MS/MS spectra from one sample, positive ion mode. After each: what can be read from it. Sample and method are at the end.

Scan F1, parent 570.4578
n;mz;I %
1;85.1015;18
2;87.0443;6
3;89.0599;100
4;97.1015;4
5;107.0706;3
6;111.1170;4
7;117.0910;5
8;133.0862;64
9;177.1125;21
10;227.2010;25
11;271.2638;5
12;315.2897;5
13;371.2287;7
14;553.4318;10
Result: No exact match. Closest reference: Polidocanol, CCCCCCCCCCCCOCCOCCOCCOCCOCCOCCOCCOCCOCCO ([M+NH4]+ 600.4681), shifted by -30.0106 (-CH2O). That gives C29H60O9 ([M+NH4]+). The formula is firmer than the structure. RT 686 s.
Peaks: m/z 553.4318 C29H61O9+ (NH3 lost); m/z 371.2287 C16H35O9+; m/z 271.2638 C17H35O2+; m/z 177.1125 C8H17O4+; m/z 133.0862 C6H13O3+; m/z 117.0910 C6H13O2+; m/z 111.1170 C8H15+; m/z 107.0706 C4H11O3+; m/z 97.1015 C7H13+; m/z 89.0599 C4H9O2+; m/z 87.0443 C4H7O2+; m/z 85.1015 C6H13+

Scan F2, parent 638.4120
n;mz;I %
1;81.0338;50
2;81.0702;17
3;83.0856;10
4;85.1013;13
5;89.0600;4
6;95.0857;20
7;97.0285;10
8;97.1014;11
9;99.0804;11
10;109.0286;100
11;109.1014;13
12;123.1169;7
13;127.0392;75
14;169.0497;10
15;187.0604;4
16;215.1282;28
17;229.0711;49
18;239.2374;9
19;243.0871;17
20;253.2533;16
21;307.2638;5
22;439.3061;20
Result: C31H60NO12+; most likely C31H56O12 as [M+NH4]+. No structure assigned. RT 687 s.
Peaks: m/z 307.2638 C20H35O2+; m/z 253.2533 C17H33O+; m/z 243.0871 C11H15O6+; m/z 239.2374 C16H31O+; m/z 229.0711 C10H13O6+; m/z 215.1282 C11H19O4+; m/z 187.0604 C8H11O5+; m/z 169.0497 C8H9O4+; m/z 127.0392 C6H7O3+; m/z 123.1169 C9H15+; m/z 109.1014 C8H13+; m/z 109.0286 C6H5O2+; m/z 99.0804 C6H11O+; m/z 97.1014 C7H13+; m/z 97.0285 C5H5O2+; m/z 95.0857 C7H11+; m/z 89.0600 C4H9O2+; m/z 85.1013 C6H13+; m/z 83.0856 C6H11+; m/z 81.0702 C6H9+; m/z 81.0338 C5H5O+

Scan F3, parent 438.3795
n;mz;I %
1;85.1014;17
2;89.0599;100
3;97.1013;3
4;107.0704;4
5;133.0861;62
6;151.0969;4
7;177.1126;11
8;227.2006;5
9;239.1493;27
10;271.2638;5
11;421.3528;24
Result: C23H52NO6+; most likely C23H48O6 as [M+NH4]+. No structure assigned. Class: Organooxygen compounds. RT 688 s.
Ranked candidates for C23H48O6 [M+NH4]+: 0.30 2-[2-[2-[2-(2-tridecoxyethoxy)ethoxy]ethoxy]ethoxy]ethanol, CCCCCCCCCCCCCOCCOCCOCCOCCOCCO; 0.70 not listed
Peaks: m/z 421.3528 C23H49O6+ (NH3 lost); m/z 239.1493 C10H23O6+; m/z 227.2006 C14H27O2+; m/z 151.0969 C6H15O4+; m/z 107.0704 C4H11O3+; m/z 85.1014 C6H13+

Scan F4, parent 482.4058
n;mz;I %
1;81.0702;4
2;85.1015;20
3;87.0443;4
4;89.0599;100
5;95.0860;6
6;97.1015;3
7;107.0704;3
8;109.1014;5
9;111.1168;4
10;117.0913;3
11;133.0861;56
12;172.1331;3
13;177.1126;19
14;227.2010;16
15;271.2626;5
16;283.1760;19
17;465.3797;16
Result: C25H56NO7+; most likely C25H52O7 as [M+NH4]+. No structure assigned. Class: Organooxygen compounds. RT 688 s.
Ranked candidates for C25H52O7 [M+NH4]+: 0.30 CCCCCCCCCCCCCOCCOCCOCCOCCOCCOCCO; 0.09 CC(C)CCCCCCCCCCOCCOCCOCCOCCOCCOCCO; 0.61 not listed
Peaks: m/z 465.3797 C25H53O7+ (NH3 lost); m/z 283.1760 C12H27O7+; m/z 227.2010 C14H27O2+; m/z 109.1014 C8H13+; m/z 95.0860 C7H11+; m/z 85.1015 C6H13+; m/z 81.0702 C6H9+

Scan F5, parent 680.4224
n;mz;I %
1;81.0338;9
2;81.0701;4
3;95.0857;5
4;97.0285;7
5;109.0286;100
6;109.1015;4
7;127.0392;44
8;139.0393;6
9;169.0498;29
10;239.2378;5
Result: C33H62NO13+; most likely C33H58O13 as [M+NH4]+. No structure assigned. RT 690 s.
Ranked candidates for C33H58O13 [M+NH4]+: 0.13 CCCCCCCCCCCC(=O)OC1C(OCC(O)C(O)CO)OC(COC(C)=O)C(OC(C)=O)C1OC(=O)CCCCCC (in silico); 0.03 Ustilipid E1, CCCCCCCCCCCCCCCC(=O)OC1C(OC(C)=O)C(COC(C)=O)OC(OCC(O)C(O)CO)C1OC(=O)CC; 0.84 not listed
Peaks: m/z 239.2378 C16H31O+; m/z 169.0498 C8H9O4+; m/z 139.0393 C7H7O3+; m/z 127.0392 C6H7O3+; m/z 109.0286 C6H5O2+; m/z 97.0285 C5H5O2+; m/z 95.0857 C7H11+; m/z 81.0338 C5H5O+

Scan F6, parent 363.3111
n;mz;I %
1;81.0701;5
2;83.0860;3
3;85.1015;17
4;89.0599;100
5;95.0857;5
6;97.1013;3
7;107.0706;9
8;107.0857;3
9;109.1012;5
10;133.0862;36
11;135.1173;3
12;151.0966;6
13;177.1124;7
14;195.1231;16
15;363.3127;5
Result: Composition C20H43O5+; not identified further. RT 691 s.
Peaks: m/z 363.3127 precursor; m/z 195.1231 C8H19O5+; m/z 151.0966 C6H15O4+; m/z 109.1012 C8H13+; m/z 107.0706 C4H11O3+; m/z 95.0857 C7H11+; m/z 85.1015 C6H13+; m/z 81.0701 C6H9+

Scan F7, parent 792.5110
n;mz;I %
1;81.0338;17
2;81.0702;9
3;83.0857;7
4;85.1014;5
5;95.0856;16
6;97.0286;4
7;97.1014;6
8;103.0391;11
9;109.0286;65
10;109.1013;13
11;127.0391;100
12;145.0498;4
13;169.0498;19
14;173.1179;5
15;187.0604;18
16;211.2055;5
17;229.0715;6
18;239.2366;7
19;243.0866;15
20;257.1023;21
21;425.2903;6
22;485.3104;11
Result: C40H74NO14+; most likely C40H70O14 as [M+NH4]+. No structure assigned. Class: Saccharolipids. RT 702 s.
Peaks: m/z 485.3104 C26H45O8+; m/z 425.2903 C24H41O6+; m/z 257.1023 C12H17O6+; m/z 243.0866 C11H15O6+; m/z 239.2366 C16H31O+; m/z 229.0715 C10H13O6+; m/z 211.2055 C14H27O+; m/z 187.0604 C8H11O5+; m/z 173.1179 C9H17O3+; m/z 169.0498 C8H9O4+; m/z 145.0498 C6H9O4+; m/z 127.0391 C6H7O3+; m/z 109.1013 C8H13+; m/z 109.0286 C6H5O2+; m/z 103.0391 C4H7O3+; m/z 97.1014 C7H13+; m/z 95.0856 C7H11+; m/z 85.1014 C6H13+; m/z 83.0857 C6H11+; m/z 81.0702 C6H9+; m/z 81.0338 C5H5O+

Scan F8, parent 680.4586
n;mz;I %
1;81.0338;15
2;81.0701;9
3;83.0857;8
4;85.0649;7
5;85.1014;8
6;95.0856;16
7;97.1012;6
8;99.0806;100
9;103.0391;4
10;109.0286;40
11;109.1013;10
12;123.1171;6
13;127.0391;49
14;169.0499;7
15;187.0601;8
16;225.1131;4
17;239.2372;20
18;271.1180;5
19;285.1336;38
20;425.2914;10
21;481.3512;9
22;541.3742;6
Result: C34H66NO12+; most likely C34H62O12 as [M+NH4]+. No structure assigned. RT 702 s.
Peaks: m/z 285.1336 C14H21O6+; m/z 271.1180 C13H19O6+; m/z 239.2372 C16H31O+; m/z 187.0601 C8H11O5+; m/z 169.0499 C8H9O4+; m/z 127.0391 C6H7O3+; m/z 123.1171 C9H15+; m/z 109.1013 C8H13+; m/z 109.0286 C6H5O2+; m/z 99.0806 C6H11O+; m/z 97.1012 C7H13+; m/z 95.0856 C7H11+; m/z 85.1014 C6H13+; m/z 85.0649 C5H9O+; m/z 83.0857 C6H11+; m/z 81.0701 C6H9+; m/z 81.0338 C5H5O+

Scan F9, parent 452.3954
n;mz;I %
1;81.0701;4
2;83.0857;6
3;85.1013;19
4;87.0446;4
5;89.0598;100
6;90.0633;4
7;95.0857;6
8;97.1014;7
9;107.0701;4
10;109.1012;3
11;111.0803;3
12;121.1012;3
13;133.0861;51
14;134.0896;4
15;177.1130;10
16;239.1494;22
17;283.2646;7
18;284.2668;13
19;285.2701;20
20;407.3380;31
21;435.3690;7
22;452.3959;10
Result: C24H54NO6+; most likely C24H50O6 as [M+NH4]+. No structure assigned. RT 707 s.
Ranked candidates for C24H50O6 [M+NH4]+: 0.58 CCCCCCCCCCCCCCOCCOCCOCCOCCOCCO; 0.42 not listed
Peaks: m/z 452.3959 precursor; m/z 435.3690 C24H51O6+ (NH3 lost); m/z 407.3380 C22H47O6+ (C2H7N lost); m/z 239.1494 C10H23O6+; m/z 97.1014 C7H13+; m/z 95.0857 C7H11+; m/z 85.1013 C6H13+; m/z 83.0857 C6H11+

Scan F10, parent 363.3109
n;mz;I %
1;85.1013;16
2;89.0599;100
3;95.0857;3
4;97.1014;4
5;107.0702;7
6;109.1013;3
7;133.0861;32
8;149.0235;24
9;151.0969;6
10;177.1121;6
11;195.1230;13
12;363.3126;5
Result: Composition C20H43O5+; not identified further. RT 710 s.
Peaks: m/z 363.3126 precursor; m/z 195.1230 C8H19O5+; m/z 151.0969 C6H15O4+; m/z 107.0702 C4H11O3+; m/z 85.1013 C6H13+

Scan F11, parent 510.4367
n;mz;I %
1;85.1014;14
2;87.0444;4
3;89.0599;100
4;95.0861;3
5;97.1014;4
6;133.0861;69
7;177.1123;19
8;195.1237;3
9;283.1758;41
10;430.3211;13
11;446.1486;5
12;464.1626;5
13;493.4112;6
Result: C27H60NO7+; most likely C27H56O7 as [M+NH4]+. No structure assigned. Class: Organooxygen compounds. RT 713 s.
Ranked candidates for C27H56O7 [M+NH4]+: 0.50 CCCCCCCCCCCCCCCOCCOCCOCCOCCOCCOCCO; 0.50 not listed
Peaks: m/z 493.4112 C27H57O7+ (NH3 lost); m/z 283.1758 C12H27O7+; m/z 97.1014 C7H13+; m/z 85.1014 C6H13+

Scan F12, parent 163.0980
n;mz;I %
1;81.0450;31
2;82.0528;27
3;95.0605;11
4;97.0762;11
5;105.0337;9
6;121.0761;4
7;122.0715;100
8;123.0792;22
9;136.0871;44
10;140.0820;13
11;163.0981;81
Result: Composition C8H11N4+; not identified further. RT 713 s.
Peaks: m/z 163.0981 precursor; m/z 136.0871 C7H10N3+ (HCN lost); m/z 123.0792 C6H9N3+•; m/z 122.0715 C6H8N3+ (C2H3N lost); m/z 121.0761 C7H9N2+ (CH2N2 lost); m/z 97.0762 C5H9N2+ (C3H2N2 lost); m/z 95.0605 C5H7N2+ (C3H4N2 lost); m/z 81.0450 C4H5N2+ (C4H6N2 lost)

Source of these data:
Source given for the study: environmental samples
MS platform: Q Exactive
Study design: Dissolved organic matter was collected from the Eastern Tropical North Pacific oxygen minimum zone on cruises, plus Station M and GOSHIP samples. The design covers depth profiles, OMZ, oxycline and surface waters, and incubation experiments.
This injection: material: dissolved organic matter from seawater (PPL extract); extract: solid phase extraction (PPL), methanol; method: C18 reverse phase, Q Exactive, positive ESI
Data set: Lab ETNP 2017 and 2018
